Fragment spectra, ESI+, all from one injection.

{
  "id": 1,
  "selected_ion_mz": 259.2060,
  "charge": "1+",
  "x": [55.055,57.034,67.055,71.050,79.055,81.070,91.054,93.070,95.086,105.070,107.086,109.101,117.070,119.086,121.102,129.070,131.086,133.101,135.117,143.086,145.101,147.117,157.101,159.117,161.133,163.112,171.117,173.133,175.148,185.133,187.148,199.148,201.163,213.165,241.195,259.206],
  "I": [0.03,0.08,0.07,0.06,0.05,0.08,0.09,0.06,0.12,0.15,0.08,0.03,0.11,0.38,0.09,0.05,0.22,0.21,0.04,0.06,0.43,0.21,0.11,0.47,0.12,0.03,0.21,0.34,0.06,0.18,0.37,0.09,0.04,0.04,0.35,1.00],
  "assignment": ["C4H7+","C3H5O+","C5H7+","C4H7O+","C6H7+","C6H9+","C7H7+","C7H9+","C7H11+","C8H9+","C8H11+","C8H13+","C9H9+","C9H11+","C9H13+","C10H9+","C10H11+","C10H13+","C10H15+","C11H11+","C11H13+","C11H15+","C12H13+","C12H15+","C12H17+","C11H15O+","C13H15+","C13H17+","C13H19+","C14H17+","C14H19+","C15H19+","C15H21+","C16H21+","C18H25+","C18H27O+ precursor"]
}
Composition C18H27O+; not identified further. Confidence 1.00. Eluted at 535 s.

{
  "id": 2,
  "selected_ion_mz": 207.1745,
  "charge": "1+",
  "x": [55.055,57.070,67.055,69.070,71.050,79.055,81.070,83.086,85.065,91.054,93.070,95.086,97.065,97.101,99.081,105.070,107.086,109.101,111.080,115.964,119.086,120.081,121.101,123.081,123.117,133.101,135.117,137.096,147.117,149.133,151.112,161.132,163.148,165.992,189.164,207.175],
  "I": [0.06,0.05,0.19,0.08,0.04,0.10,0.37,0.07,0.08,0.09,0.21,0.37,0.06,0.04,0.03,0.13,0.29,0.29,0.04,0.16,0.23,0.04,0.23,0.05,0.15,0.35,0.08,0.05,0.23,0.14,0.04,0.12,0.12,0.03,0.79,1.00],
  "assignment": ["C4H7+","C4H9+","C5H7+","C5H9+","C4H7O+","C6H7+","C6H9+","C6H11+","C5H9O+","C7H7+","C7H9+","C7H11+","C6H9O+","C7H13+","C6H11O+","C8H9+","C8H11+","C8H13+","C7H11O+","","C9H11+","","C9H13+","C8H11O+","C9H15+","C10H13+","C10H15+","C9H13O+","C11H15+","C11H17+","C10H15O+","C12H17+","C12H19+","","C14H21+","C14H23O+ precursor"]
}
Composition C14H23O+; not identified further. Confidence 1.00. Eluted at 535 s.

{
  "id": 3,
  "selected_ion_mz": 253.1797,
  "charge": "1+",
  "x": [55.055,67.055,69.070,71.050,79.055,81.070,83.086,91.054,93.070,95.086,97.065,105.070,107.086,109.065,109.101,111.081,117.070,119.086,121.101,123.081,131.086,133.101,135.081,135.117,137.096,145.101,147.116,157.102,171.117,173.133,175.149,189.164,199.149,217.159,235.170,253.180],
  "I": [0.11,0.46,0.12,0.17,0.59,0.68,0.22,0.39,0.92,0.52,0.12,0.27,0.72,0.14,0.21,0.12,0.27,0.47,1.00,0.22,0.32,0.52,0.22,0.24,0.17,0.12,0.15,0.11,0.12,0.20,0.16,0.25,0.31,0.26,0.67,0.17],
  "assignment": ["C4H7+","C5H7+","C5H9+","C4H7O+","C6H7+","C6H9+","C6H11+","C7H7+","C7H9+","C7H11+","C6H9O+","C8H9+","C8H11+","C7H9O+","C8H13+","C7H11O+","C9H9+","C9H11+","C9H13+","C8H11O+","C10H11+","C10H13+","C9H11O+","C10H15+","C9H13O+","","C11H15+","C12H13+","C13H15+","C13H17+","C13H19+","C14H21+","C15H19+","C15H21O+","C15H23O2+","C15H25O3+ precursor"]
}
Composition C15H25O3+; not identified further. Confidence 1.00. Eluted at 535 s.

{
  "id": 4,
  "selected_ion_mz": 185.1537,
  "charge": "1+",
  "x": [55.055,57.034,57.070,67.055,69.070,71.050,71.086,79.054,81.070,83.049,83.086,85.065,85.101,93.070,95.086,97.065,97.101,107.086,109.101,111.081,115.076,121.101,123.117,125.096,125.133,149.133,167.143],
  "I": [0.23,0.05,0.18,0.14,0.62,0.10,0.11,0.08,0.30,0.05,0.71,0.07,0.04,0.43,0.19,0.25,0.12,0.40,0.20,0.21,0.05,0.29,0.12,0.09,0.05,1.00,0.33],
  "assignment": ["","","","","","","","","C6H9+","","C6H11+","","","C7H9+","C7H11+","C6H9O+","","C8H11+","C8H13+","C7H11O+","","C9H13+","C9H15+","C8H13O+","","C11H17+","C11H19O+"]
}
[M+H]+ of C11H20O2. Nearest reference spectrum delta-Undecalactone, CCCCCCC1CCCC(=O)O1; the fit is partial, so an isomer is as likely. Could also be gamma-Undecalactone (CCCCCCCC1CCC(=O)O1). Compound class: Organoheterocyclic compounds > Lactones. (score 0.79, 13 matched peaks). Eluted at 536 s.

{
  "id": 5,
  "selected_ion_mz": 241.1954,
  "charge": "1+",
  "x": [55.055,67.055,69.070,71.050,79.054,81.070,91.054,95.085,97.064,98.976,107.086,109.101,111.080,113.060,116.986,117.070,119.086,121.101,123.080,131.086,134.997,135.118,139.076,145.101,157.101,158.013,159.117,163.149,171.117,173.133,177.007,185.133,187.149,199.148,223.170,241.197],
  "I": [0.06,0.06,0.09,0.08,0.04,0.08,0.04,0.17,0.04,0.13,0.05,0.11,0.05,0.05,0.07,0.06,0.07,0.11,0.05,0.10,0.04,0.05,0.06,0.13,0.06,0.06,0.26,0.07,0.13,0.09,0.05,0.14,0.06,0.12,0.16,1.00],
  "assignment": ["C4H7+","C5H7+","C5H9+","","C6H7+","C6H9+","C7H7+","C7H11+","","","C8H11+","C8H13+","","","","C9H9+","C9H11+","C9H13+","","C10H11+","","C10H15+","","C11H13+","C12H13+","","C12H15+","C12H19+","C13H15+","C13H17+","","C14H17+","C14H19+","C15H19+","","C18H25+ precursor"]
}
Composition C18H25+; not identified further. Confidence 0.99. Eluted at 536 s.

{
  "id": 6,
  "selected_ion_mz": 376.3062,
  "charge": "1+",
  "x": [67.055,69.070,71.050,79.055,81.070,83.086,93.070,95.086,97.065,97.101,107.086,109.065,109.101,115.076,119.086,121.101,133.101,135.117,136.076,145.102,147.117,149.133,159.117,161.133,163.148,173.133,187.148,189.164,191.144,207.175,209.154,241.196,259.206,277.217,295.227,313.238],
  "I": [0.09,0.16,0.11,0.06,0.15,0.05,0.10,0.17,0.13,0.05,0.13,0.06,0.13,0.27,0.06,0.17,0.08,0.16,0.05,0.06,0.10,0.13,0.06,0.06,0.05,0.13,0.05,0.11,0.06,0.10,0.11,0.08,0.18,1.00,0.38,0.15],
  "assignment": ["C5H7+","C5H9+","C4H7O+","C6H7+","C6H9+","C6H11+","C7H9+","C7H11+","C6H9O+","C7H13+","C8H11+","C7H9O+","C8H13+","C6H11O2+","C9H11+","C9H13+","C10H13+","C10H15+","","C11H13+","C11H15+","C11H17+","C12H15+","C12H17+","C12H19+","C13H17+","C14H19+","C14H21+","C13H19O+","","","","C18H27O+","C18H29O2+","C18H31O3+","C18H33O4+"]
}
Ion C20H42NO5+, likely [M+NH4]+ of C20H38O5; structure open. Confidence 0.91. Eluted at 538 s.

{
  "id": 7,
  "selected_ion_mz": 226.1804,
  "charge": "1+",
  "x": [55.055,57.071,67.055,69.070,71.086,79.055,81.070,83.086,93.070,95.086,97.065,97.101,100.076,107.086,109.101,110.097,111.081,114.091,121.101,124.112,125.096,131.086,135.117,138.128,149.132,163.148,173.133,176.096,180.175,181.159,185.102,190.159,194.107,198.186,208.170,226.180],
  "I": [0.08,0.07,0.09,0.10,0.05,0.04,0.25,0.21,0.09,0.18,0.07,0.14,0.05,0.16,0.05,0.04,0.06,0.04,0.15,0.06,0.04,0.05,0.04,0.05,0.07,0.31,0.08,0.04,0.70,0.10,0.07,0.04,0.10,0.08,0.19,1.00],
  "assignment": ["C4H7+","C4H9+","C5H7+","C5H9+","C5H11+","C6H7+","C6H9+","C6H11+","C7H9+","C7H11+","C6H9O+","C7H13+","C5H10NO+","C8H11+","C8H13+","C7H12N+","C7H11O+","C6H12NO+","C9H13+","C8H14N+","C8H13O+","","C10H15+","C9H16N+","","C12H19+","","","C12H22N+","C12H21O+","","","","","","C13H24NO2+ precursor"]
}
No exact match. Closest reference: FA 13:1;O2 ([M+H-H2O]+ 227.1642), shifted by -0.9840 (+HN -O). 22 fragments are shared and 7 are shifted. That gives C13H24NO2+. The scaffold is a hypothesis. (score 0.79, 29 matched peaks). Eluted at 542 s.

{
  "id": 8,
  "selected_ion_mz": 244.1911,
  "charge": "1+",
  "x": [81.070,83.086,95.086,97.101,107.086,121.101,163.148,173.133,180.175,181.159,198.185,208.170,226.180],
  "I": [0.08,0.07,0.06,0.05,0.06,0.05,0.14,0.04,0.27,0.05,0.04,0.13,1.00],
  "assignment": ["C6H9+","C6H11+","C7H11+","C7H13+","C8H11+","C9H13+","C12H19+","C13H17+","C12H22N+","C12H21O+","","C13H22NO+","C13H24NO2+"]
}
Ion C13H26NO3+, likely [M+H]+ of C13H25NO3; structure open. Likely class: Fatty Acyls. Confidence 0.99. Eluted at 542 s.
Chance of each structure for C13H25NO3 [M+H]+: 13-amino-13-oxotridecanoic acid, NC(=O)CCCCCCCCCCCC(=O)O (in silico) 21%; something else 79%

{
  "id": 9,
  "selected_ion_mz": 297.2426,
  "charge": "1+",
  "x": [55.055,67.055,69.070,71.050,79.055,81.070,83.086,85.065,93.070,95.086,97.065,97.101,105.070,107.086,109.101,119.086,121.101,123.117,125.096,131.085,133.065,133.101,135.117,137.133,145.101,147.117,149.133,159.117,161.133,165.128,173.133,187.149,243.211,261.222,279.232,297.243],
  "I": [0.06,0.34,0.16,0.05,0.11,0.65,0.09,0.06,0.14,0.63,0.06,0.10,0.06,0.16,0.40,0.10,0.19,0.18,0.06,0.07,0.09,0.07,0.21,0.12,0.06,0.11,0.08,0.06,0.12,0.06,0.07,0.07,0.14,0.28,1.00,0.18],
  "assignment": ["C4H7+","C5H7+","C5H9+","C4H7O+","C6H7+","C6H9+","C6H11+","C5H9O+","C7H9+","C7H11+","C6H9O+","C7H13+","C8H9+","C8H11+","C8H13+","C9H11+","C9H13+","C9H15+","C8H13O+","C10H11+","C9H9O+","C10H13+","C10H15+","C10H17+","C11H13+","C11H15+","C11H17+","C12H15+","C12H17+","C11H17O+","","","C18H27+","C18H29O+","C18H31O2+","C18H33O3+ precursor"]
}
Composition C18H33O3+; not identified further. Confidence 1.00. Eluted at 542 s.

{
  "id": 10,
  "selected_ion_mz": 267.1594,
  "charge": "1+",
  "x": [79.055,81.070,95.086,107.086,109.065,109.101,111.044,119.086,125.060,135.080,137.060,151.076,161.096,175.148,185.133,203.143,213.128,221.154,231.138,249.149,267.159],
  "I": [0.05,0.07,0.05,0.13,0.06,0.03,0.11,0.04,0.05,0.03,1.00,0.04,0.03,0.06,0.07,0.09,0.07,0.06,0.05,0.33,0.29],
  "assignment": ["C6H7+","C6H9+","C7H11+","C8H11+","C7H9O+","","C6H7O2+","C9H11+","C7H9O2+","","C8H9O2+","","","C13H19+","C14H17+","C14H19O+","C15H17O+","C14H21O2+","C15H19O2+","C15H21O3+","C15H23O4+ precursor"]
}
Composition C15H23O4+; not identified further. Confidence 1.00. Eluted at 542 s.

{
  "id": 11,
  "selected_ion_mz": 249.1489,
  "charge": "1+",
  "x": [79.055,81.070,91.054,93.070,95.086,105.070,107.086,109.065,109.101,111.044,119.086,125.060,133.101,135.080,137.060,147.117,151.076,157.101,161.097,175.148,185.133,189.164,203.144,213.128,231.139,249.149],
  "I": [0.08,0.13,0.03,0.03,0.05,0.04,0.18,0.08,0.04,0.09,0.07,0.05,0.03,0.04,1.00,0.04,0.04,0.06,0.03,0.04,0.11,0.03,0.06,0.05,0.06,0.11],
  "assignment": ["C6H7+","C6H9+","","","C7H11+","C8H9+","C8H11+","C7H9O+","","C6H7O2+","C9H11+","C7H9O2+","","C9H11O+","C8H9O2+","","","C12H13+","","C13H19+","C14H17+","","C14H19O+","C15H17O+","C15H19O2+","C15H21O3+ precursor"]
}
Composition C15H21O3+; not identified further. Confidence 1.00. Eluted at 543 s.

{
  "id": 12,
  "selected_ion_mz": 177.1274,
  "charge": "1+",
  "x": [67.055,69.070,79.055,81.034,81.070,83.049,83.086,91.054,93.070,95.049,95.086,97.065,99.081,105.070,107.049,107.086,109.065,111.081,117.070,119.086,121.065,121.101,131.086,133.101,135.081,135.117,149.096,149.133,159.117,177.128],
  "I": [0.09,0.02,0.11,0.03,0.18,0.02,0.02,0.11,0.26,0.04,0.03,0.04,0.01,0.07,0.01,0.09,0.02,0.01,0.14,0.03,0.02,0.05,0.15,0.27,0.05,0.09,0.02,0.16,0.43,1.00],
  "assignment": ["C5H7+","C5H9+","C6H7+","C5H5O+","C6H9+","C5H7O+","C6H11+","C7H7+","C7H9+","C6H7O+","C7H11+","C6H9O+","","C8H9+","","C8H11+","C7H9O+","","C9H9+","C9H11+","","C9H13+","C10H11+","C10H13+","C9H11O+","C10H15+","C10H13O+","C11H17+","C12H15+","C12H17O+ precursor"]
}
Composition C12H17O+; not identified further. Confidence 1.00. Eluted at 544 s.

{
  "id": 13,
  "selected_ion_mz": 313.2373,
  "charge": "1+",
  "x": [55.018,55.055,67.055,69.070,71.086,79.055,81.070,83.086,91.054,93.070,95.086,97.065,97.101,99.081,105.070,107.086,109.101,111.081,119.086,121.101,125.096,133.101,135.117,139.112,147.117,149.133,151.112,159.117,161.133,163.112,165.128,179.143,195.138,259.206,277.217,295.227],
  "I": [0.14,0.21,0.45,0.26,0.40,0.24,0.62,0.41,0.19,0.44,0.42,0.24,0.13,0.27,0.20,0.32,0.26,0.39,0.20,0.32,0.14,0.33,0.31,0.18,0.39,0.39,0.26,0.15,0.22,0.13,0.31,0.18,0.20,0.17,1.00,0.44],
  "assignment": ["","C4H7+","C5H7+","C5H9+","C5H11+","C6H7+","C6H9+","C6H11+","C7H7+","C7H9+","C7H11+","C6H9O+","C7H13+","C6H11O+","C8H9+","C8H11+","C8H13+","C7H11O+","C9H11+","C9H13+","C8H13O+","C10H13+","C10H15+","C9H15O+","C11H15+","C11H17+","C10H15O+","C12H15+","C12H17+","C11H15O+","C11H17O+","C12H19O+","C12H19O2+","C18H27O+","C18H29O2+","C18H31O3+"]
}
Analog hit: FA 18:2;O3 | [M+H-H2O]+ | delta +2.0157 | +H2. 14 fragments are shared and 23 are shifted. Ion formula C18H33O4+. Reads as two more hydrogens (a reduced form). Treat the relationship as a lead only. Eluted at 544 s.

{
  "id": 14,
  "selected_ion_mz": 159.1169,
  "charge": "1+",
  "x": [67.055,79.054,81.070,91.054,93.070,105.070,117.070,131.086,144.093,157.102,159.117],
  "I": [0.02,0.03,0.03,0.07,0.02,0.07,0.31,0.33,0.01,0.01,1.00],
  "assignment": ["C5H7+","C6H7+","C6H9+","C7H7+","C7H9+","C8H9+","C9H9+","C10H11+","","","C12H15+ precursor"]
}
Composition C12H15+; not identified further. Confidence 1.00. Eluted at 545 s.

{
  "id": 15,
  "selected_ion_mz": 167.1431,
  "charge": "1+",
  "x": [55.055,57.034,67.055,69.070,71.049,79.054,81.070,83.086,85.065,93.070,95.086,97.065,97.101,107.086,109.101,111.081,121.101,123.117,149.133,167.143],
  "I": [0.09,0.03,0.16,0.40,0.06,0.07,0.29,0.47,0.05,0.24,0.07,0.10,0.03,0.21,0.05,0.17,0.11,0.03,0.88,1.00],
  "assignment": ["C4H7+","C3H5O+","C5H7+","C5H9+","C4H7O+","C6H7+","C6H9+","C6H11+","C5H9O+","C7H9+","C7H11+","C6H9O+","C7H13+","C8H11+","C8H13+","C7H11O+","C9H13+","C9H15+","C11H17+","C11H19O+ precursor"]
}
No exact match. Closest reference: 12-Hydroxy lauric acid, O=C(O)CCCCCCCCCCCO ([M+H-2H2O]+ 181.1587), shifted by -14.0157 (-CH2). 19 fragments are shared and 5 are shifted. Ion formula C11H19O+. Eluted at 546 s.

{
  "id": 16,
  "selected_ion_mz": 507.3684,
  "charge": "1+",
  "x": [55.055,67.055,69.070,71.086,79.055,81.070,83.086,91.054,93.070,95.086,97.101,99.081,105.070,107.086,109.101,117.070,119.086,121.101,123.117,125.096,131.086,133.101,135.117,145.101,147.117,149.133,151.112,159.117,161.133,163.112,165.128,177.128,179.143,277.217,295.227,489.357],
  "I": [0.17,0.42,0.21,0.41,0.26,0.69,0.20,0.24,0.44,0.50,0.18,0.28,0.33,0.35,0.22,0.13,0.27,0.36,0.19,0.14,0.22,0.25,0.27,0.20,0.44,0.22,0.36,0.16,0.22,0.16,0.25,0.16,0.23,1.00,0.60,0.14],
  "assignment": ["C4H7+","C5H7+","C5H9+","C5H11+","C6H7+","C6H9+","C6H11+","C7H7+","C7H9+","C7H11+","C7H13+","C6H11O+","C8H9+","C8H11+","C8H13+","C9H9+","C9H11+","C9H13+","C9H15+","C8H13O+","C10H11+","C10H13+","C10H15+","C11H13+","C11H15+","C11H17+","C10H15O+","C12H15+","C12H17+","C11H15O+","C11H17O+","C12H17O+","C12H19O+","C18H29O2+","C18H31O3+","C30H49O5+"]
}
Composition C30H51O6+; not identified further. Confidence 0.98. Eluted at 546 s.

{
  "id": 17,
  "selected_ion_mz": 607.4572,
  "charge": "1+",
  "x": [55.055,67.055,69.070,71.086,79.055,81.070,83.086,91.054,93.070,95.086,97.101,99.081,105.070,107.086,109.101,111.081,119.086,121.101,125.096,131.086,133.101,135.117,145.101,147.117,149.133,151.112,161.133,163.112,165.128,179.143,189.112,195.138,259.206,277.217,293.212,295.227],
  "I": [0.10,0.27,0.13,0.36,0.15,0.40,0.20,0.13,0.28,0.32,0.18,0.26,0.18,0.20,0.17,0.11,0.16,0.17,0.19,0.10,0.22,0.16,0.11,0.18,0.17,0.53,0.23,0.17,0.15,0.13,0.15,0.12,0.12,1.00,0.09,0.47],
  "assignment": ["C4H7+","C5H7+","C5H9+","C5H11+","C6H7+","C6H9+","C6H11+","C7H7+","C7H9+","C7H11+","C7H13+","C6H11O+","C8H9+","C8H11+","C8H13+","C7H11O+","C9H11+","C9H13+","C8H13O+","C10H11+","C10H13+","C10H15+","C11H13+","C11H15+","C11H17+","C10H15O+","C12H17+","C11H15O+","C11H17O+","C12H19O+","C9H17O4+","C12H19O2+","C18H27O+","C18H29O2+","C18H29O3+","C18H31O3+"]
}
Composition C36H63O7+; not identified further. Another ion of the same compound would help confirm this. Confidence 0.93. Eluted at 547 s.

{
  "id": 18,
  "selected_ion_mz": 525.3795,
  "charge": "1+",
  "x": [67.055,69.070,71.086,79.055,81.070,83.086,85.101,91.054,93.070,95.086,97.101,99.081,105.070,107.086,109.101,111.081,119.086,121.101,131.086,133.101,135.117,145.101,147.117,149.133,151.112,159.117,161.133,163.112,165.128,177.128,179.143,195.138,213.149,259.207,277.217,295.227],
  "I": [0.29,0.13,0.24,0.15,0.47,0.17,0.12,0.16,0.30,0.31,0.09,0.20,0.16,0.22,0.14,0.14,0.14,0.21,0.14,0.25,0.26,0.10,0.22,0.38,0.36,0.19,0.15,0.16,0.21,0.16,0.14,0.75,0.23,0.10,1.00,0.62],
  "assignment": ["C5H7+","C5H9+","C5H11+","C6H7+","C6H9+","C6H11+","C6H13+","C7H7+","C7H9+","C7H11+","C7H13+","C6H11O+","C8H9+","C8H11+","C8H13+","C7H11O+","C9H11+","C9H13+","C10H11+","C10H13+","C10H15+","C11H13+","C11H15+","C11H17+","C10H15O+","C12H15+","C12H17+","C11H15O+","C11H17O+","C12H17O+","C12H19O+","C12H19O2+","C12H21O3+","C18H27O+","C18H29O2+","C18H31O3+"]
}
Composition C30H53O7+; not identified further. Another ion of the same compound would help confirm this. Confidence 0.93. Eluted at 547 s.

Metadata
Organism: Bacteroides thetaiotaomicron
MS platform: Q Exactive
Preparation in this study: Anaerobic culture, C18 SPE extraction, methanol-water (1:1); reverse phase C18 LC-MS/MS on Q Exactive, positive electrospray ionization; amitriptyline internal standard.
This injection: time: 0 h; strain: VPI-5482; extract: C18 SPE, methanol-water (1:1); method: C18 reverse phase, positive mode, Q Exactive; medium: PSB; treatment: Lettuce extract
Study: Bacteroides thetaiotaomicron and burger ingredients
